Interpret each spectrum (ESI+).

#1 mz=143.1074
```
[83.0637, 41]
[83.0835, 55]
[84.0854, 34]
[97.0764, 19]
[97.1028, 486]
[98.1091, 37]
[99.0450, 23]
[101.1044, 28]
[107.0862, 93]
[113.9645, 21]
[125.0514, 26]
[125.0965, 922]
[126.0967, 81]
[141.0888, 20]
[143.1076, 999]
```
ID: C8H15O2+; most likely C8H14O2 as [M+H]+. No structure assigned. Class: Lactones. Estimated probability 0.97. RT 162 s.
Fragment ions: 97.1028 = C7H13+ (CH2O2 lost); 107.0862 = C8H11+ (2 H2O lost); 125.0965 = C8H13O+ (H2O lost); 143.1076 = C8H15O2+ (precursor)
Chance of each structure for C8H14O2 [M+H]+: CCCC1CCCC(=O)O1: 0.21; gamma-Octanolactone, CCCCC1CCC(=O)O1: 0.12; not listed: 0.67

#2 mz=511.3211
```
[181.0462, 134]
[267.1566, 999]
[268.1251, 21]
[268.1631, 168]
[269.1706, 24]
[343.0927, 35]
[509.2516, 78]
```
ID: Composition C26H48NaO8+; not identified further. Estimated probability 0.98. RT 178 s.
Fragment ions: 181.0462 = C7H10NaO4+

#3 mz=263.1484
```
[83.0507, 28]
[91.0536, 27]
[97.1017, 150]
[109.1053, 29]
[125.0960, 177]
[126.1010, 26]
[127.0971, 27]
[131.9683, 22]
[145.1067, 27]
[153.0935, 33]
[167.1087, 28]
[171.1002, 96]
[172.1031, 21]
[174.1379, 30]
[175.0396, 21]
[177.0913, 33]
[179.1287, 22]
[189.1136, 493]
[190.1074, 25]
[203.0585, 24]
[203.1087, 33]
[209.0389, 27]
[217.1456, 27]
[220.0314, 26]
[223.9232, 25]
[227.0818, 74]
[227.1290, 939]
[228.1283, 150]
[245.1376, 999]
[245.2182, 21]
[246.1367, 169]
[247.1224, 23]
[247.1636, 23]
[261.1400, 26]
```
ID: C12H23O6+; most likely C12H22O6 as [M+H]+. No structure assigned. Class: Hydroxy acids and derivatives. Estimated probability 0.97. RT 180 s.
Fragment ions: 97.1017 = C7H13+; 125.0960 = C8H13O+; 171.1002 = C9H15O3+ (C3H8O3 lost); 189.1136 = C9H17O4+ (C3H6O2 lost); 227.1290 = C12H19O4+ (2 H2O lost); 245.1376 = C12H21O5+ (H2O lost)

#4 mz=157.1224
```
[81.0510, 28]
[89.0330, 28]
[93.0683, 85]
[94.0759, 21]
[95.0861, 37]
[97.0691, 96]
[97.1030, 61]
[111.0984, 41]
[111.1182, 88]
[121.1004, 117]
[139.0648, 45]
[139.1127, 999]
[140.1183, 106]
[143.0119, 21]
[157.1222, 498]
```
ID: C9H17O2+; most likely C9H16O2 as [M+H]+. No structure assigned. Class: Lactones. Estimated probability 0.98. RT 191 s.
Fragment ions: 93.0683 = C7H9+ (C2H8O2 lost); 97.1030 = C7H13+ (C2H4O2 lost); 111.1182 = C8H15+ (CH2O2 lost); 121.1004 = C9H13+ (2 H2O lost); 139.1127 = C9H15O+ (H2O lost); 157.1222 = C9H17O2+ (precursor)
Chance of each structure for C9H16O2 [M+H]+: Delta-nonalactone, CCCCC1CCCC(=O)O1: 0.13; -Nonanolactone, CCCCCC1CCC(=O)O1: 0.07; 3-Methyl-4-octanolide, CCCCC1OC(=O)CC1C: 0.06; not listed: 0.74

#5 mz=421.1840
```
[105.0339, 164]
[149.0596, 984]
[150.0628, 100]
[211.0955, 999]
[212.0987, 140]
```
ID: Composition C22H29O8+; not identified further. Class: Benzene and substituted derivatives. Estimated probability 1.00. RT 196 s.
Fragment ions: 105.0339 = C7H5O+; 149.0596 = C9H9O2+; 211.0955 = C11H15O4+

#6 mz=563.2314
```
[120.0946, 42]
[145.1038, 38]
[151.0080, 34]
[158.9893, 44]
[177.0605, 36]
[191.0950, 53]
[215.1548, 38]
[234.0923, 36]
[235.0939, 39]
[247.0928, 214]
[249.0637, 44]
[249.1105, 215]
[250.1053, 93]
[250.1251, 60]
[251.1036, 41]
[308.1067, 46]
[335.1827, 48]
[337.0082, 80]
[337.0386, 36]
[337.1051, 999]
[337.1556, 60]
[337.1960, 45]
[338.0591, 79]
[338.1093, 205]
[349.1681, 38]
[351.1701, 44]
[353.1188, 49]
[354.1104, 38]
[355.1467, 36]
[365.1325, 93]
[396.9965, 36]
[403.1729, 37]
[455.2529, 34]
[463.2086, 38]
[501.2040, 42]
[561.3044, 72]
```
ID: Formula C32H32F2N2O5 ([M+H]+), rings plus double bonds: 17. No structure assigned. RT 222 s.
Fragment ions: 249.0637 = C15H9N2O2+

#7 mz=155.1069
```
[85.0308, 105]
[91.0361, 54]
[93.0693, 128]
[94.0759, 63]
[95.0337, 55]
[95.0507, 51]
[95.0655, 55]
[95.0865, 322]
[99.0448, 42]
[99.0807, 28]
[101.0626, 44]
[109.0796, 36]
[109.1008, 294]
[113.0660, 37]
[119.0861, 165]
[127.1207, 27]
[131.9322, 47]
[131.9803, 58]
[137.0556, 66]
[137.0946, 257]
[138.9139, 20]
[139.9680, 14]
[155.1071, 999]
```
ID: C9H15O2+; most likely C9H14O2 as [M+H]+. No structure assigned. Class: Lactones. Estimated probability 0.95. RT 224 s.
Fragment ions: 93.0693 = C7H9+ (C2H6O2 lost); 95.0507 = C6H7O+ (C3H8O lost); 95.0865 = C7H11+ (C2H4O2 lost); 99.0448 = C5H7O2+ (C4H8 lost); 99.0807 = C6H11O+ (C3H4O lost); 109.1008 = C8H13+ (CH2O2 lost); 119.0861 = C9H11+ (2 H2O lost); 137.0946 = C9H13O+ (H2O lost); 155.1071 = C9H15O2+ (precursor)
Chance of each structure for C9H14O2 [M+H]+: Octahydrocoumarin, trans-(-)-, O=C1CCC2CCCCC2O1: 0.33; 5-pent-1-enyloxolan-2-one, CCCC=CC1CCC(=O)O1: 0.18; 5-(3-methylbut-1-enyl)oxolan-2-one, CC(C)C=CC1CCC(=O)O1: 0.05; 5-(2,2-dimethylcyclopropyl)oxolan-2-one, CC1(C)CC1C1CCC(=O)O1: 0.03; not listed: 0.41

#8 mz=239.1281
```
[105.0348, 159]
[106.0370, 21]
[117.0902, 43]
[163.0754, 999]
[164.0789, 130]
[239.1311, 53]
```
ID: C13H19O4+; most likely C13H18O4 as [M+H]+. No structure assigned. Class: Benzene and substituted derivatives. Estimated probability 1.00. RT 243 s.
Fragment ions: 105.0348 = C7H5O+; 117.0902 = C6H13O2+; 163.0754 = C10H11O2+ (C3H8O2 lost)
Chance of each structure for C13H18O4 [M+H]+: 1-(2-hydroxypropoxy)propan-2-yl benzoate, CC(O)COCC(C)OC(=O)c1ccccc1: 0.30; 3-(3-hydroxypropoxy)propyl benzoate, O=C(OCCCOCCCO)c1ccccc1: 0.12; 2-(2-hydroxypropoxy)propyl benzoate, CC(O)COC(C)COC(=O)c1ccccc1: 0.06; 1-(1-hydroxypropan-2-yloxy)propan-2-yl benzoate, CC(CO)OCC(C)OC(=O)c1ccccc1: 0.06; 2-(1-hydroxypropan-2-yloxy)propyl benzoate, CC(CO)OC(C)COC(=O)c1ccccc1: 0.03; not listed: 0.43

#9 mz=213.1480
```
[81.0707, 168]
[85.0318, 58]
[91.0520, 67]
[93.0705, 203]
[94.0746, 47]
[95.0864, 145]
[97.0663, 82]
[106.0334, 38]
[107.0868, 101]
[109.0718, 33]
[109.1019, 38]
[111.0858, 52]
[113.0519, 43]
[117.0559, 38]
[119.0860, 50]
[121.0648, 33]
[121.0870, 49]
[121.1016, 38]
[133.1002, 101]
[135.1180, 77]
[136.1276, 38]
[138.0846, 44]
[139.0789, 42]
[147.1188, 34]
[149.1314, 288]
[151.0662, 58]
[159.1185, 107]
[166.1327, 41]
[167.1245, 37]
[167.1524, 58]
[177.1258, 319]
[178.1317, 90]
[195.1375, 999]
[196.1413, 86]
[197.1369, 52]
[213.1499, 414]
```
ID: C12H21O3+; most likely C12H20O3 as [M+H]+. No structure assigned. Estimated probability 0.80. RT 249 s.
Fragment ions: 81.0707 = C6H9+; 93.0705 = C7H9+; 95.0864 = C7H11+; 97.0663 = C6H9O+; 107.0868 = C8H11+; 119.0860 = C9H11+ (C3H10O3 lost); 121.0870 = C5H13O3+ (C7H8 lost); 133.1002 = C10H13+ (C2H8O3 lost); 135.1180 = C10H15+ (C2H6O3 lost); 149.1314 = C11H17+ (CH2O2 + H2O lost); 159.1185 = C12H15+ (3 H2O lost); 177.1258 = C12H17O+ (2 H2O lost); 195.1375 = C12H19O2+ (H2O lost); 213.1499 = C12H21O3+ (precursor)
Chance of each structure: Dodecanedioic acid, O=C(O)CCCCCCCCCCC(=O)O as [M+H-H2O]+: 0.17; oxacyclotridecane-2,9-dione, O=C1CCCCCCC(=O)OCCCC1 as [M+H]+: 0.05; not listed: 0.78

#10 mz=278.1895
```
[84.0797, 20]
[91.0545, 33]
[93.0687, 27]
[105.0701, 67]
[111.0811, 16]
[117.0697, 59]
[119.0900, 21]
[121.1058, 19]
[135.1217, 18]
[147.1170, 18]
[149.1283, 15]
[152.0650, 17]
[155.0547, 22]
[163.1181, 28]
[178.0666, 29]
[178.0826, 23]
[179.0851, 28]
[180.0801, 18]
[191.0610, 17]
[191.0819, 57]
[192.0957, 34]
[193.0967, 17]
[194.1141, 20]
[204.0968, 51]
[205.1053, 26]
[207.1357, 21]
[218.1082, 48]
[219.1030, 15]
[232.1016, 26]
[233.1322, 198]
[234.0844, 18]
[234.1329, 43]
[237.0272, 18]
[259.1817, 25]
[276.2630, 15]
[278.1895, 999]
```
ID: Composition C20H24N+; not identified further. Class: Dibenzocycloheptenes. Estimated probability 0.99. RT 250 s.
Fragment ions: 84.0797 = C5H10N+; 91.0545 = C7H7+; 93.0687 = C7H9+; 105.0701 = C8H9+; 117.0697 = C9H9+; 147.1170 = C11H15+; 178.0666 = C13H8N+; 179.0851 = C14H11+ (C6H13N lost); 180.0801 = C13H10N+ (C7H14 lost); 233.1322 = C18H17+ (C2H7N lost); 278.1895 = C20H24N+ (precursor)

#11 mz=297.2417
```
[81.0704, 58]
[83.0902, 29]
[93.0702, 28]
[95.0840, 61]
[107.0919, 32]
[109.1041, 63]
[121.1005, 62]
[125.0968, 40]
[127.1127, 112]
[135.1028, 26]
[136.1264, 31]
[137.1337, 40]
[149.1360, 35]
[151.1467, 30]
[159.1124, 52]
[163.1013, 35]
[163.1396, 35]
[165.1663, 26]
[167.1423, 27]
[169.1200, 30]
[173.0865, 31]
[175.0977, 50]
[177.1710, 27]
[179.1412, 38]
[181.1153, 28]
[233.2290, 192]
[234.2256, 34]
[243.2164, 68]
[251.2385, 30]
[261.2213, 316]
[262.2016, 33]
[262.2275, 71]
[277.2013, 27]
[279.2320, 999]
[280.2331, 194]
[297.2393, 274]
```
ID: C18H33O3+; most likely C18H32O3 as [M+H]+. No structure assigned. Estimated probability 0.90. RT 294 s.
Fragment ions: 81.0704 = C6H9+; 95.0840 = C7H11+; 121.1005 = C9H13+; 125.0968 = C8H13O+; 127.1127 = C8H15O+; 233.2290 = C17H29+ (CH2O2 + H2O lost); 261.2213 = C18H29O+ (2 H2O lost); 279.2320 = C18H31O2+ (H2O lost); 297.2393 = C18H33O3+ (precursor)

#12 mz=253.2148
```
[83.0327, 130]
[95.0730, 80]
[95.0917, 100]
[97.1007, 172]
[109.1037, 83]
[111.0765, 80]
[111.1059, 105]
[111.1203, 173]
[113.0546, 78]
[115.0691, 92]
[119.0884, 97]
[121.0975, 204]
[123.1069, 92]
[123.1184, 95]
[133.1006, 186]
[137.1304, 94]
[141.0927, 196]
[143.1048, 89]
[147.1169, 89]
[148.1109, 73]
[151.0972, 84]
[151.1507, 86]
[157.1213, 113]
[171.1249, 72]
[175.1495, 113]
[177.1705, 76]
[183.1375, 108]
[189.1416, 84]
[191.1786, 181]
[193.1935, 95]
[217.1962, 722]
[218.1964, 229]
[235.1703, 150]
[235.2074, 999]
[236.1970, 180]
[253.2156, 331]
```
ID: Composition C16H29O2+; not identified further. Estimated probability 0.97. RT 332 s.
Fragment ions: 97.1007 = C7H13+; 123.1184 = C9H15+; 133.1006 = C10H13+; 141.0927 = C8H13O2+; 143.1048 = C8H15O2+; 157.1213 = C9H17O2+ (C7H12 lost); 175.1495 = C13H19+ (C3H10O2 lost); 183.1375 = C11H19O2+ (C5H10 lost); 191.1786 = C14H23+ (C2H6O2 lost); 193.1935 = C14H25+ (C2H4O2 lost); 217.1962 = C16H25+ (2 H2O lost); 235.2074 = C16H27O+ (H2O lost); 253.2156 = C16H29O2+ (precursor)

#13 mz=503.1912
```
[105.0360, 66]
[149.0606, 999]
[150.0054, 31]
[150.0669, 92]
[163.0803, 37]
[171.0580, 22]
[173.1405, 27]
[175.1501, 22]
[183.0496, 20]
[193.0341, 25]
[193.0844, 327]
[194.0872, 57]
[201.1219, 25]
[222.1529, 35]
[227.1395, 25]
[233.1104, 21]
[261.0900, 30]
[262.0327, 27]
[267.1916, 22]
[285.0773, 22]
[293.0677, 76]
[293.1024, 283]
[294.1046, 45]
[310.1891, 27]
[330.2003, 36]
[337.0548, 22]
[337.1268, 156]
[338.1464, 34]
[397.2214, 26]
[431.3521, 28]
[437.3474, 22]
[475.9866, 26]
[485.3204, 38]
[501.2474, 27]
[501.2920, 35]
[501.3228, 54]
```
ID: C26H31O10+; most likely C26H30O10 as [M+H]+. No structure assigned. Estimated probability 0.94. RT 334 s.
Fragment ions: 149.0606 = C9H9O2+; 193.0844 = C11H13O3+; 293.0677 = C14H13O7+; 293.1024 = C15H17O6+; 337.1268 = C17H21O7+
Chance of each structure for C26H30O10 [M+H]+: O=C(CCC(=O)OCCOCCOC(=O)c1ccccc1)OCCOCCOC(=O)c1ccccc1 (in silico): 0.22; not listed: 0.78

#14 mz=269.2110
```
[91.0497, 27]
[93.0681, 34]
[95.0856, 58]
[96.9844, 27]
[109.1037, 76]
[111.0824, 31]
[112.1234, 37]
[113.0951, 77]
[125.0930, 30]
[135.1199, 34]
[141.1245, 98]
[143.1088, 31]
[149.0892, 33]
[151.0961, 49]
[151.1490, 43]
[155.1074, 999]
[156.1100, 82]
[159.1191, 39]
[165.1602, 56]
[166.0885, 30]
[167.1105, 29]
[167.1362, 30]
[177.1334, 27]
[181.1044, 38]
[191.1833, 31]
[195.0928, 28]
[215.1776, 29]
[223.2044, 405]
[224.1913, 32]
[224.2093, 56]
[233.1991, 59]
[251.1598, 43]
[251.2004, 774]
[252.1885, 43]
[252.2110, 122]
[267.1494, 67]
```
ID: Composition C16H29O3+; not identified further. Estimated probability 0.95. RT 342 s.
Fragment ions: 95.0856 = C7H11+; 113.0951 = C7H13O+; 151.1490 = C11H19+; 155.1074 = C9H15O2+; 223.2044 = C15H27O+ (CH2O2 lost); 251.2004 = C16H27O2+ (H2O lost)

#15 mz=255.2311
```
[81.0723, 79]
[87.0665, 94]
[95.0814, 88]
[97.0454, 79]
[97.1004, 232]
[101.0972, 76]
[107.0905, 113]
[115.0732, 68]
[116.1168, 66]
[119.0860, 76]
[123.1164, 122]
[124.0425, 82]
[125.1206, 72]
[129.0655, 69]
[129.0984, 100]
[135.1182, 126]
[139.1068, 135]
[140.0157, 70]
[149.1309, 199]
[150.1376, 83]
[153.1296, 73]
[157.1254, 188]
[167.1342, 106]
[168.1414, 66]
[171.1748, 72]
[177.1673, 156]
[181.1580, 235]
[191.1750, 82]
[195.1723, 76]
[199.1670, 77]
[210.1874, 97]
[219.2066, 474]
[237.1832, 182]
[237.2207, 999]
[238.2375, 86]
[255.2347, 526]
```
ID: Composition C16H31O2+; not identified further. Estimated probability 0.99. RT 346 s.
Fragment ions: 97.1004 = C7H13+; 101.0972 = C6H13O+; 119.0860 = C9H11+; 123.1164 = C9H15+; 135.1182 = C10H15+; 171.1748 = C11H23O+ (C5H8O lost); 181.1580 = C12H21O+ (C4H10O lost); 195.1723 = C13H23O+ (C3H8O lost); 199.1670 = C12H23O2+ (C4H8 lost); 237.2207 = C16H29O+ (H2O lost); 255.2347 = C16H31O2+ (precursor)

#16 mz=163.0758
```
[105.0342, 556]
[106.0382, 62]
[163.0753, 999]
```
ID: Composition C10H11O2+; not identified further. Possibly formed in the source. Estimated probability 1.00. RT 355 s.
Fragment ions: 105.0342 = C7H5O+ (C3H6O lost); 163.0753 = C10H11O2+ (precursor)

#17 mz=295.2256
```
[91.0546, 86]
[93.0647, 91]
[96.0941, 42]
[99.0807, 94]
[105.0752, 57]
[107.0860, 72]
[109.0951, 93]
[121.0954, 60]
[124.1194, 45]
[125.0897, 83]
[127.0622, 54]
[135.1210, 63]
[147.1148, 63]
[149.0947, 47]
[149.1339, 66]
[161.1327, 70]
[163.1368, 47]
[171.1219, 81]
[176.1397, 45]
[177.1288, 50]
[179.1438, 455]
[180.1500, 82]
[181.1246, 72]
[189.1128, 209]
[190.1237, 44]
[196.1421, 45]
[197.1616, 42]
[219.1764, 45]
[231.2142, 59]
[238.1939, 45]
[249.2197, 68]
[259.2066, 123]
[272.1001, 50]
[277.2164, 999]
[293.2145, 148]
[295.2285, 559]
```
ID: C18H31O3+; most likely C18H30O3 as [M+H]+. No structure assigned. Class: Fatty Acyls. Estimated probability 0.90. RT 361 s.
Fragment ions: 91.0546 = C7H7+; 99.0807 = C6H11O+; 107.0860 = C8H11+; 149.0947 = C10H13O+; 149.1339 = C11H17+; 161.1327 = C12H17+; 177.1288 = C12H17O+; 179.1438 = C12H19O+; 219.1764 = C15H23O+ (C3H8O2 lost); 249.2197 = C17H29O+ (CH2O2 lost); 259.2066 = C18H27O+ (2 H2O lost); 277.2164 = C18H29O2+ (H2O lost); 295.2285 = C18H31O3+ (precursor)

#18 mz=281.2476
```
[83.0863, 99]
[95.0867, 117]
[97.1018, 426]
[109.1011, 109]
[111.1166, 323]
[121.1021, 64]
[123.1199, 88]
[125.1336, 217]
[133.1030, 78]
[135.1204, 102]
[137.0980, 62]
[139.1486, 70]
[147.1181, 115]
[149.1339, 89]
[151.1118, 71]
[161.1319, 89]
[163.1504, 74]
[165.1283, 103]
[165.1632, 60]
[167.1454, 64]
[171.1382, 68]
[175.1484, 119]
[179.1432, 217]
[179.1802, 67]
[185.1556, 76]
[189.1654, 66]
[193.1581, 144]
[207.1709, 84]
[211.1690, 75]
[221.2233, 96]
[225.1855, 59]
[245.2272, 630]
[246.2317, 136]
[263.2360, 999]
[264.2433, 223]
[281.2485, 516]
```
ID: C18H33O2+; most likely C18H32O2 as [M+H]+. No structure assigned. Class: Fatty Acyls. Estimated probability 0.83. RT 372 s.
Fragment ions: 83.0863 = C6H11+; 95.0867 = C7H11+; 97.1018 = C7H13+; 109.1011 = C8H13+; 111.1166 = C8H15+; 121.1021 = C9H13+; 125.1336 = C9H17+; 133.1030 = C10H13+; 139.1486 = C10H19+; 147.1181 = C11H15+; 149.1339 = C11H17+; 151.1118 = C10H15O+; 165.1283 = C11H17O+; 165.1632 = C12H21+; 171.1382 = C10H19O2+; 179.1432 = C12H19O+; 179.1802 = C13H23+; 185.1556 = C11H21O2+ (C7H12 lost); 193.1581 = C13H21O+ (C5H12O lost); 211.1690 = C13H23O2+ (C5H10 lost); 225.1855 = C14H25O2+ (C4H8 lost); 245.2272 = C18H29+ (2 H2O lost); 263.2360 = C18H31O+ (H2O lost); 281.2485 = C18H33O2+ (precursor)

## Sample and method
Source given for the study: environmental samples
MS platform: maXis
Treatment: cadaver decomposition
Material: soil swab near human cadaver
Setting: temperate forest facility
Method: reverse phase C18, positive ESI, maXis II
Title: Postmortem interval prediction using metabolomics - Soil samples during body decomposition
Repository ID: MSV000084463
